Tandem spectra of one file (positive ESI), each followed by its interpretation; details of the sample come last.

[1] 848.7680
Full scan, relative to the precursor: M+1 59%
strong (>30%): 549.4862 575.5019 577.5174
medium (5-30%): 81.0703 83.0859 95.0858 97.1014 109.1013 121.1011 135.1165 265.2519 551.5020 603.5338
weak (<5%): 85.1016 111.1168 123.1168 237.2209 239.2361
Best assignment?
triacylglycerol; TG 50:2; C53H98O6; [M+NH4]+. RT = 16.5 min Energy setting: 25.
Assigned peaks: 81.0703 C6H9+ | 83.0859 C6H11+ | 95.0858 C7H11+ | 97.1014 C7H13+ | 109.1013 C8H13+ | 121.1011 C9H13+ | 123.1168 C9H15+ | 135.1165 C10H15+ | 237.2209 C16H29O+ | 265.2519 C18H33O+ | 549.4862 C35H65O4+ | 551.5020 C35H67O4+ | 575.5019 C37H67O4+ | 577.5174 C37H69O4+ | 603.5338 C39H71O4+

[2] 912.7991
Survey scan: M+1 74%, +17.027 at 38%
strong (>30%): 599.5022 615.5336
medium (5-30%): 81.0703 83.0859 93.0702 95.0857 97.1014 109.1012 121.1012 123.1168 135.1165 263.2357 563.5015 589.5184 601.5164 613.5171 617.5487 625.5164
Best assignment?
Level 3: TG 55:5 | C58H102O6 | [M+NH4]+. RT = 16.5 min Energy setting: 25.
Assigned peaks: 81.0703 C6H9+ | 83.0859 C6H11+ | 93.0702 C7H9+ | 95.0857 C7H11+ | 97.1014 C7H13+ | 109.1012 C8H13+ | 121.1012 C9H13+ | 123.1168 C9H15+ | 135.1165 C10H15+ | 589.5184 C38H69O4+ | 599.5022 C39H67O4+ | 613.5171 C40H69O4+ | 615.5336 C40H71O4+ | 617.5487 C40H73O4+

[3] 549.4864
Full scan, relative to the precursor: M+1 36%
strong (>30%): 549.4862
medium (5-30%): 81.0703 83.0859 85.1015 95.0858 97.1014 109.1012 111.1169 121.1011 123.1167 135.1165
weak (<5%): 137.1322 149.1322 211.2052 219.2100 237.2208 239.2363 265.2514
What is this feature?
Composition C35H65O4+; not identified further. Likely class: Glycerolipids. Confidence 1.00. RT = 16.5 min Energy setting: 25.
Assigned peaks: 81.0703 C6H9+ | 83.0859 C6H11+ | 85.1015 C6H13+ | 95.0858 C7H11+ | 97.1014 C7H13+ | 109.1012 C8H13+ | 111.1169 C8H15+ | 121.1011 C9H13+ | 123.1167 C9H15+ | 135.1165 C10H15+ | 137.1322 C10H17+ | 149.1322 C11H17+ | 211.2052 C14H27O+ | 237.2208 C16H29O+ | 239.2363 C16H31O+ | 549.4862 C35H65O4+ precursor

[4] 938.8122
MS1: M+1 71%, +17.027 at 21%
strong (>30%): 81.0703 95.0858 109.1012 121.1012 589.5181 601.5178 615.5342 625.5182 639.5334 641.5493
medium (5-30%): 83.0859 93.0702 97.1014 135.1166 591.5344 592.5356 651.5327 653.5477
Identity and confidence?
Level 3: TG 57:6 | C60H104O6 | [M+NH4]+. Only the total of carbons and double bonds is known. RT = 16.5 min Energy setting: 25.
Assigned peaks: 81.0703 C6H9+ | 83.0859 C6H11+ | 93.0702 C7H9+ | 95.0858 C7H11+ | 97.1014 C7H13+ | 109.1012 C8H13+ | 121.1012 C9H13+ | 135.1166 C10H15+ | 589.5181 C38H69O4+ | 591.5344 C38H71O4+ | 601.5178 C39H69O4+ | 615.5342 C40H71O4+ | 625.5182 C41H69O4+ | 639.5334 C42H71O4+ | 641.5493 C42H73O4+ | 651.5327 C43H71O4+

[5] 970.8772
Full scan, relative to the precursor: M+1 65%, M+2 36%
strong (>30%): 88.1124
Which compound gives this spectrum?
Composition C62H116NO6+; not identified further. Confidence 0.92. RT = 16.5 min Energy setting: 25.

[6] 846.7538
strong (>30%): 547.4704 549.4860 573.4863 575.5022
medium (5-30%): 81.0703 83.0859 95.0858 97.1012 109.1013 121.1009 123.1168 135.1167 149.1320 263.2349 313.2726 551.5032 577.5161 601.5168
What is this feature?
triacylglycerol; TG 50:3; C53H96O6; [M+NH4]+. RT = 16.6 min Energy setting: 25.
Assigned peaks: 81.0703 C6H9+ | 83.0859 C6H11+ | 95.0858 C7H11+ | 97.1012 C7H13+ | 109.1013 C8H13+ | 121.1009 C9H13+ | 123.1168 C9H15+ | 135.1167 C10H15+ | 149.1320 C11H17+ | 547.4704 C35H63O4+ | 551.5032 C35H67O4+ | 573.4863 C37H65O4+ | 575.5022 C37H67O4+

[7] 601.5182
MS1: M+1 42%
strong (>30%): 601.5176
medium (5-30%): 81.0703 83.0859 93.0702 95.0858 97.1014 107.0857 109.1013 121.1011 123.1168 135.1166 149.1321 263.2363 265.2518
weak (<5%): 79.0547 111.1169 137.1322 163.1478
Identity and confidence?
Composition C39H69O4+; not identified further. Confidence 1.00. RT = 16.6 min Energy setting: 25.
Assigned peaks: 79.0547 C6H7+ | 81.0703 C6H9+ | 83.0859 C6H11+ | 93.0702 C7H9+ | 95.0858 C7H11+ | 97.1014 C7H13+ | 107.0857 C8H11+ | 109.1013 C8H13+ | 111.1169 C8H15+ | 121.1011 C9H13+ | 123.1168 C9H15+ | 135.1166 C10H15+ | 137.1322 C10H17+ | 149.1321 C11H17+ | 163.1478 C12H19+ | 263.2363 C18H31O+ | 265.2518 C18H33O+ | 601.5176 C39H69O4+ precursor

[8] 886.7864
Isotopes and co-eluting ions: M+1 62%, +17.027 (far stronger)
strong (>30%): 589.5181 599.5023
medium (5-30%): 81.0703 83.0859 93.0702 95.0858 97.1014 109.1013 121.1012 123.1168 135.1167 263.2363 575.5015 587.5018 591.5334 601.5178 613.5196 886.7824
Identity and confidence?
[M+NH4]+ of TG 53:4, C56H100O6 (rule-based lipid annotation). RT = 16.6 min Energy setting: 25.
Assigned peaks: 81.0703 C6H9+ | 83.0859 C6H11+ | 93.0702 C7H9+ | 95.0858 C7H11+ | 97.1014 C7H13+ | 109.1013 C8H13+ | 121.1012 C9H13+ | 123.1168 C9H15+ | 135.1167 C10H15+ | 263.2363 C18H31O+ | 587.5018 C38H67O4+ | 589.5181 C38H69O4+ | 591.5334 C38H71O4+ | 599.5023 C39H67O4+ | 601.5178 C39H69O4+ | 613.5196 C40H69O4+ | 886.7824 C56H104NO6+ precursor

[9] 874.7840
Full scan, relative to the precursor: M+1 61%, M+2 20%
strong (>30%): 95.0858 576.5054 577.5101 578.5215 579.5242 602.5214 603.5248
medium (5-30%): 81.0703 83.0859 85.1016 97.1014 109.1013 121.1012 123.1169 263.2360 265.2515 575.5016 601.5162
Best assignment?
Composition C55H104NO6+; not identified further. Likely class: Glycerolipids. Confidence 0.99. RT = 16.6 min Energy setting: 25.
Assigned peaks: 81.0703 C6H9+ | 83.0859 C6H11+ | 85.1016 C6H13+ | 95.0858 C7H11+ | 97.1014 C7H13+ | 109.1013 C8H13+ | 121.1012 C9H13+ | 123.1169 C9H15+ | 575.5016 C37H67O4+ | 577.5101 C36H67NO4+• | 603.5248 C38H69NO4+•

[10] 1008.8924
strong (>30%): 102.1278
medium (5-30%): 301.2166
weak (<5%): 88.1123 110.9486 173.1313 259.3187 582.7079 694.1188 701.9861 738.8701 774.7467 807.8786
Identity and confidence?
Composition C65H118NO6+; not identified further. Confidence 0.94. RT = 16.6 min Energy setting: 25.
Assigned peaks: 301.2166 C20H29O2+

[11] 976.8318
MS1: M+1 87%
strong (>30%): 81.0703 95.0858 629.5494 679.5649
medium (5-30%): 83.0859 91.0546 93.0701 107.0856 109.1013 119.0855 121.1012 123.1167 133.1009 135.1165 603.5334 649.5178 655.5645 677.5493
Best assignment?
Level 3: TG 60:8 | C63H106O6 | [M+NH4]+. RT = 16.6 min Energy setting: 25.
Assigned peaks: 81.0703 C6H9+ | 83.0859 C6H11+ | 91.0546 C7H7+ | 93.0701 C7H9+ | 95.0858 C7H11+ | 107.0856 C8H11+ | 109.1013 C8H13+ | 119.0855 C9H11+ | 121.1012 C9H13+ | 123.1167 C9H15+ | 133.1009 C10H13+ | 135.1165 C10H15+ | 603.5334 C39H71O4+ | 629.5494 C41H73O4+ | 649.5178 C43H69O4+ | 655.5645 C43H75O4+ | 677.5493 C45H73O4+ | 679.5649 C45H75O4+

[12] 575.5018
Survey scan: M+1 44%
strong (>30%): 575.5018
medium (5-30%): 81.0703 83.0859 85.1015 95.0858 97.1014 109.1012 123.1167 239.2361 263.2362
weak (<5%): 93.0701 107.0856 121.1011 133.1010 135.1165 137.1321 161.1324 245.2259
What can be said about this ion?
Composition C37H67O4+; not identified further. Confidence 1.00. May be an in-source fragment of scan 6. RT = 16.6 min Energy setting: 25.
Assigned peaks: 81.0703 C6H9+ | 83.0859 C6H11+ | 85.1015 C6H13+ | 93.0701 C7H9+ | 95.0858 C7H11+ | 97.1014 C7H13+ | 107.0856 C8H11+ | 109.1012 C8H13+ | 121.1011 C9H13+ | 123.1167 C9H15+ | 133.1010 C10H13+ | 135.1165 C10H15+ | 137.1321 C10H17+ | 161.1324 C12H17+ | 245.2259 C18H29+ | 263.2362 C18H31O+ | 575.5018 C37H67O4+ precursor

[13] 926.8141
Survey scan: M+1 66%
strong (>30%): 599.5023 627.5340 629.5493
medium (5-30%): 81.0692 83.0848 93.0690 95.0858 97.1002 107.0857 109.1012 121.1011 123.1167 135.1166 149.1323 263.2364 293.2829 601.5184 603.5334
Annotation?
[M+NH4]+ of TG 56:5, C59H104O6 (rule-based lipid annotation). RT = 16.6 min Energy setting: 25.
Assigned peaks: 81.0692 C6H9+ | 83.0848 C6H11+ | 95.0858 C7H11+ | 107.0857 C8H11+ | 109.1012 C8H13+ | 121.1011 C9H13+ | 123.1167 C9H15+ | 135.1166 C10H15+ | 149.1323 C11H17+ | 263.2364 C18H31O+ | 599.5023 C39H67O4+ | 601.5184 C39H69O4+ | 603.5334 C39H71O4+ | 627.5340 C41H71O4+ | 629.5493 C41H73O4+

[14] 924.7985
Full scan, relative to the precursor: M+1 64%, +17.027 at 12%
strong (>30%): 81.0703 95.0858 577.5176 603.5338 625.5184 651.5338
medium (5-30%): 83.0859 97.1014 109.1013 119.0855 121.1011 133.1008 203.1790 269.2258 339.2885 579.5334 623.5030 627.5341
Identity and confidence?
[M+NH4]+ of TG 56:6, C59H102O6 (rule-based lipid annotation). Sum composition; the individual chains are not resolved. RT = 16.6 min Energy setting: 25.
Assigned peaks: 81.0703 C6H9+ | 83.0859 C6H11+ | 95.0858 C7H11+ | 97.1014 C7H13+ | 109.1013 C8H13+ | 119.0855 C9H11+ | 121.1011 C9H13+ | 133.1008 C10H13+ | 203.1790 C15H23+ | 269.2258 C20H29+ | 339.2885 C21H39O3+ | 577.5176 C37H69O4+ | 579.5334 C37H71O4+ | 603.5338 C39H71O4+ | 623.5030 C41H67O4+ | 625.5184 C41H69O4+ | 627.5341 C41H71O4+ | 651.5338 C43H71O4+

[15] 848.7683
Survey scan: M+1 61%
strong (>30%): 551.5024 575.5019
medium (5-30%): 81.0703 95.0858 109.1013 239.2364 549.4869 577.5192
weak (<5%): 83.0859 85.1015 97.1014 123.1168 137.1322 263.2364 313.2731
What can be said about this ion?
Lipid: TG 50:2 (C53H98O6, [M+NH4]+). RT = 16.6 min Energy setting: 25.
Assigned peaks: 81.0703 C6H9+ | 83.0859 C6H11+ | 95.0858 C7H11+ | 109.1013 C8H13+ | 123.1168 C9H15+ | 239.2364 C16H31O+ | 263.2364 C18H31O+ | 549.4869 C35H65O4+ | 551.5024 C35H67O4+ | 575.5019 C37H67O4+ | 577.5192 C37H69O4+

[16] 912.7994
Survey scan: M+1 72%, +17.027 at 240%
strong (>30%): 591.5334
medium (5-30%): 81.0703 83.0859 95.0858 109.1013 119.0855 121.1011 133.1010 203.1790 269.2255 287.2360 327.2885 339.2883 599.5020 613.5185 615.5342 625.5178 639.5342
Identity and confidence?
triacylglycerol; TG 55:5; C58H102O6; [M+NH4]+. RT = 16.6 min Energy setting: 25.
Assigned peaks: 81.0703 C6H9+ | 83.0859 C6H11+ | 95.0858 C7H11+ | 109.1013 C8H13+ | 119.0855 C9H11+ | 121.1011 C9H13+ | 133.1010 C10H13+ | 203.1790 C15H23+ | 269.2255 C20H29+ | 327.2885 C20H39O3+ | 339.2883 C21H39O3+ | 591.5334 C38H71O4+ | 599.5020 C39H67O4+ | 613.5185 C40H69O4+ | 615.5342 C40H71O4+ | 625.5178 C41H69O4+ | 639.5342 C42H71O4+

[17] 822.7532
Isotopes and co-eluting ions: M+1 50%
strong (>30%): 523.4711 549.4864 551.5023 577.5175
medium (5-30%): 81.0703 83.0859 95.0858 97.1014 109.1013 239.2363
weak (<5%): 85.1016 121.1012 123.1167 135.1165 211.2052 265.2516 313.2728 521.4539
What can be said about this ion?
Level 3: TG 48:1 | C51H96O6 | [M+NH4]+. RT = 16.7 min Energy setting: 25.
Assigned peaks: 81.0703 C6H9+ | 83.0859 C6H11+ | 85.1016 C6H13+ | 95.0858 C7H11+ | 97.1014 C7H13+ | 109.1013 C8H13+ | 123.1167 C9H15+ | 211.2052 C14H27O+ | 239.2363 C16H31O+ | 523.4711 C33H63O4+ | 549.4864 C35H65O4+ | 551.5023 C35H67O4+ | 577.5175 C37H69O4+

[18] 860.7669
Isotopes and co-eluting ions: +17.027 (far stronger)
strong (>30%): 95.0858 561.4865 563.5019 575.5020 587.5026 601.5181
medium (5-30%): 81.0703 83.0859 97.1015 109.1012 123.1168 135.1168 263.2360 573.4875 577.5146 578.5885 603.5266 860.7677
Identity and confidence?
triacylglycerol; TG 51:3; C54H98O6; [M+NH4]+. RT = 16.7 min Energy setting: 25.
Assigned peaks: 81.0703 C6H9+ | 83.0859 C6H11+ | 95.0858 C7H11+ | 97.1015 C7H13+ | 109.1012 C8H13+ | 123.1168 C9H15+ | 135.1168 C10H15+ | 561.4865 C36H65O4+ | 563.5019 C36H67O4+ | 573.4875 C37H65O4+ | 575.5020 C37H67O4+ | 578.5885 C38H76NO2+ | 587.5026 C38H67O4+ | 601.5181 C39H69O4+ | 860.7677 C54H102NO6+ precursor

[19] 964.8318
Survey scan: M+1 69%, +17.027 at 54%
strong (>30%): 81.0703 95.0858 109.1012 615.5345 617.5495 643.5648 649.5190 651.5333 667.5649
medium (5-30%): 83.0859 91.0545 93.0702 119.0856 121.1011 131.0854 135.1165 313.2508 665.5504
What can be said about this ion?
Lipid: TG 59:7 (C62H106O6, [M+NH4]+). RT = 16.7 min Energy setting: 25.
Assigned peaks: 81.0703 C6H9+ | 83.0859 C6H11+ | 91.0545 C7H7+ | 93.0702 C7H9+ | 95.0858 C7H11+ | 109.1012 C8H13+ | 119.0856 C9H11+ | 121.1011 C9H13+ | 131.0854 C10H11+ | 135.1165 C10H15+ | 615.5345 C40H71O4+ | 617.5495 C40H73O4+ | 643.5648 C42H75O4+ | 649.5190 C43H69O4+ | 651.5333 C43H71O4+ | 665.5504 C44H73O4+ | 667.5649 C44H75O4+

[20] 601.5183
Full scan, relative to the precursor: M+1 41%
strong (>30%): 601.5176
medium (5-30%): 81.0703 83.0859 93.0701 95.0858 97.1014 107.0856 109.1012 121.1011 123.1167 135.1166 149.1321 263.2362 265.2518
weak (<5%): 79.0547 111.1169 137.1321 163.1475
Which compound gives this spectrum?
Composition C39H69O4+; not identified further. Likely class: Glycerolipids. Confidence 1.00. RT = 16.7 min Energy setting: 25.
Assigned peaks: 79.0547 C6H7+ | 81.0703 C6H9+ | 83.0859 C6H11+ | 93.0701 C7H9+ | 95.0858 C7H11+ | 97.1014 C7H13+ | 107.0856 C8H11+ | 109.1012 C8H13+ | 111.1169 C8H15+ | 121.1011 C9H13+ | 123.1167 C9H15+ | 135.1166 C10H15+ | 137.1321 C10H17+ | 149.1321 C11H17+ | 163.1475 C12H19+ | 263.2362 C18H31O+ | 265.2518 C18H33O+ | 601.5176 C39H69O4+ precursor

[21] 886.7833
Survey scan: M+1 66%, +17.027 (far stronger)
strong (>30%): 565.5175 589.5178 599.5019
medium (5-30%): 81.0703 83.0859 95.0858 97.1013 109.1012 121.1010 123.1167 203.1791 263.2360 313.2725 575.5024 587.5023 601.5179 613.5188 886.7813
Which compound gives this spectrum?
[M+NH4]+ of TG 53:4, C56H100O6 (rule-based lipid annotation). RT = 16.7 min Energy setting: 25.
Assigned peaks: 81.0703 C6H9+ | 83.0859 C6H11+ | 95.0858 C7H11+ | 97.1013 C7H13+ | 109.1012 C8H13+ | 121.1010 C9H13+ | 123.1167 C9H15+ | 203.1791 C15H23+ | 565.5175 C36H69O4+ | 575.5024 C37H67O4+ | 587.5023 C38H67O4+ | 589.5178 C38H69O4+ | 599.5019 C39H67O4+ | 601.5179 C39H69O4+ | 613.5188 C40H69O4+ | 886.7813 C56H104NO6+ precursor

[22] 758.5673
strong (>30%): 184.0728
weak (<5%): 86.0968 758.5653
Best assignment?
[M+H]+ of PC 34:2, C42H80NO8P. Confidence 0.99. RT = 16.7 min Energy setting: 25.
Assigned peaks: 184.0728 C5H15NO4P+ | 758.5653 C42H81NO8P+ precursor

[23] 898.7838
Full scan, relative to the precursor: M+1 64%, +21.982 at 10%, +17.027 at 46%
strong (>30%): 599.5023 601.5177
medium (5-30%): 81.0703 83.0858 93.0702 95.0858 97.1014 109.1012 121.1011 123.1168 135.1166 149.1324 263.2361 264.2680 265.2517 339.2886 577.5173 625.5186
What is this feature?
triacylglycerol; TG 54:5; C57H100O6; [M+NH4]+. RT = 16.7 min Energy setting: 25.
Assigned peaks: 81.0703 C6H9+ | 83.0858 C6H11+ | 93.0702 C7H9+ | 95.0858 C7H11+ | 97.1014 C7H13+ | 109.1012 C8H13+ | 121.1011 C9H13+ | 123.1168 C9H15+ | 135.1166 C10H15+ | 149.1324 C11H17+ | 264.2680 C18H34N+ | 339.2886 C21H39O3+ | 577.5173 C37H69O4+ | 599.5023 C39H67O4+ | 601.5177 C39H69O4+ | 625.5186 C41H69O4+

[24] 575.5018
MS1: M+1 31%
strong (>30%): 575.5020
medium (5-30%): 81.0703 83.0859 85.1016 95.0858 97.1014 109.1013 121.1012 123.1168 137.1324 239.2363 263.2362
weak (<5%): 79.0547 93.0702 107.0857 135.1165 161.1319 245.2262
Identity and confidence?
Composition C37H67O4+; not identified further. Confidence 1.00. RT = 16.7 min Energy setting: 25.
Assigned peaks: 79.0547 C6H7+ | 81.0703 C6H9+ | 83.0859 C6H11+ | 85.1016 C6H13+ | 93.0702 C7H9+ | 95.0858 C7H11+ | 97.1014 C7H13+ | 107.0857 C8H11+ | 109.1013 C8H13+ | 121.1012 C9H13+ | 123.1168 C9H15+ | 135.1165 C10H15+ | 137.1324 C10H17+ | 161.1319 C12H17+ | 239.2363 C16H31O+ | 245.2262 C18H29+ | 263.2362 C18H31O+ | 575.5020 C37H67O4+ precursor

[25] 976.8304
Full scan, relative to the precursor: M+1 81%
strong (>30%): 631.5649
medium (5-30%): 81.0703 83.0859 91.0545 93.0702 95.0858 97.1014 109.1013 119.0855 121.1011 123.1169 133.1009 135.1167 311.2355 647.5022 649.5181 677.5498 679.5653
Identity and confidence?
triacylglycerol; TG 60:8; C63H106O6; [M+NH4]+. RT = 16.7 min Energy setting: 25.
Assigned peaks: 81.0703 C6H9+ | 83.0859 C6H11+ | 91.0545 C7H7+ | 93.0702 C7H9+ | 95.0858 C7H11+ | 97.1014 C7H13+ | 109.1013 C8H13+ | 119.0855 C9H11+ | 121.1011 C9H13+ | 123.1169 C9H15+ | 133.1009 C10H13+ | 135.1167 C10H15+ | 631.5649 C41H75O4+ | 647.5022 C43H67O4+ | 649.5181 C43H69O4+ | 677.5498 C45H73O4+ | 679.5653 C45H75O4+

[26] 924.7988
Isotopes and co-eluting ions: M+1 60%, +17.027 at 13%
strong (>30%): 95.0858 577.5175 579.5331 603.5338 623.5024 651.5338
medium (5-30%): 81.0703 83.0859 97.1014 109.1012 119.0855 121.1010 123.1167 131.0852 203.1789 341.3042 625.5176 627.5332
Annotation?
Level 3: TG 56:6 | C59H102O6 | [M+NH4]+. RT = 16.7 min Energy setting: 25.
Assigned peaks: 81.0703 C6H9+ | 83.0859 C6H11+ | 95.0858 C7H11+ | 97.1014 C7H13+ | 109.1012 C8H13+ | 119.0855 C9H11+ | 121.1010 C9H13+ | 123.1167 C9H15+ | 131.0852 C10H11+ | 203.1789 C15H23+ | 341.3042 C21H41O3+ | 577.5175 C37H69O4+ | 579.5331 C37H71O4+ | 603.5338 C39H71O4+ | 623.5024 C41H67O4+ | 625.5176 C41H69O4+ | 627.5332 C41H71O4+ | 651.5338 C43H71O4+

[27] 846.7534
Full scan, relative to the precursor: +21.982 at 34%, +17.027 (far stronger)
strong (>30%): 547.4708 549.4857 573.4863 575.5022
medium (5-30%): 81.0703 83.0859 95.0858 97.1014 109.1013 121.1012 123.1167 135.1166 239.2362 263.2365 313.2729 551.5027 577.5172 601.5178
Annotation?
Lipid: TG 50:3 (C53H96O6, [M+NH4]+). RT = 16.7 min Energy setting: 25.
Assigned peaks: 81.0703 C6H9+ | 83.0859 C6H11+ | 95.0858 C7H11+ | 97.1014 C7H13+ | 109.1013 C8H13+ | 121.1012 C9H13+ | 123.1167 C9H15+ | 135.1166 C10H15+ | 239.2362 C16H31O+ | 263.2365 C18H31O+ | 313.2729 C19H37O3+ | 547.4708 C35H63O4+ | 551.5027 C35H67O4+ | 573.4863 C37H65O4+ | 575.5022 C37H67O4+ | 601.5178 C39H69O4+

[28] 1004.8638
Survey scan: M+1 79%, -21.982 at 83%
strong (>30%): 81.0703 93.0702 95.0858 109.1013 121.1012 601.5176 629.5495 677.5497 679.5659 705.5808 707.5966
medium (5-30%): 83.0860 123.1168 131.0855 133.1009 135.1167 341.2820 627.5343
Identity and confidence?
Lipid: TG 62:8 (C65H110O6, [M+NH4]+). RT = 16.7 min Energy setting: 25.
Assigned peaks: 81.0703 C6H9+ | 83.0860 C6H11+ | 93.0702 C7H9+ | 95.0858 C7H11+ | 109.1013 C8H13+ | 121.1012 C9H13+ | 123.1168 C9H15+ | 131.0855 C10H11+ | 133.1009 C10H13+ | 135.1167 C10H15+ | 601.5176 C39H69O4+ | 627.5343 C41H71O4+ | 629.5495 C41H73O4+ | 677.5497 C45H73O4+ | 679.5659 C45H75O4+ | 705.5808 C47H77O4+ | 707.5966 C47H79O4+

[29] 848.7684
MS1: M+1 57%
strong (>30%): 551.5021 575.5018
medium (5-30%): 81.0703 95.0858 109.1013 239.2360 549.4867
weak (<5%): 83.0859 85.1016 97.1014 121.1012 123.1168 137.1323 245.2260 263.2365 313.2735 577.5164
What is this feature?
Lipid: TG 50:2 (C53H98O6, [M+NH4]+). RT = 16.8 min Energy setting: 25.
Assigned peaks: 81.0703 C6H9+ | 83.0859 C6H11+ | 95.0858 C7H11+ | 109.1013 C8H13+ | 123.1168 C9H15+ | 263.2365 C18H31O+ | 549.4867 C35H65O4+ | 551.5021 C35H67O4+ | 575.5018 C37H67O4+

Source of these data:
Sample origin: Mus musculus
Mass spectrometer: Thermo Q Exactive Plus Orbitrap
Treatment: 24 h fasting, no NAC
Method: positive mode, reversed phase C18
Material: liver
Genotype: wild type
Sample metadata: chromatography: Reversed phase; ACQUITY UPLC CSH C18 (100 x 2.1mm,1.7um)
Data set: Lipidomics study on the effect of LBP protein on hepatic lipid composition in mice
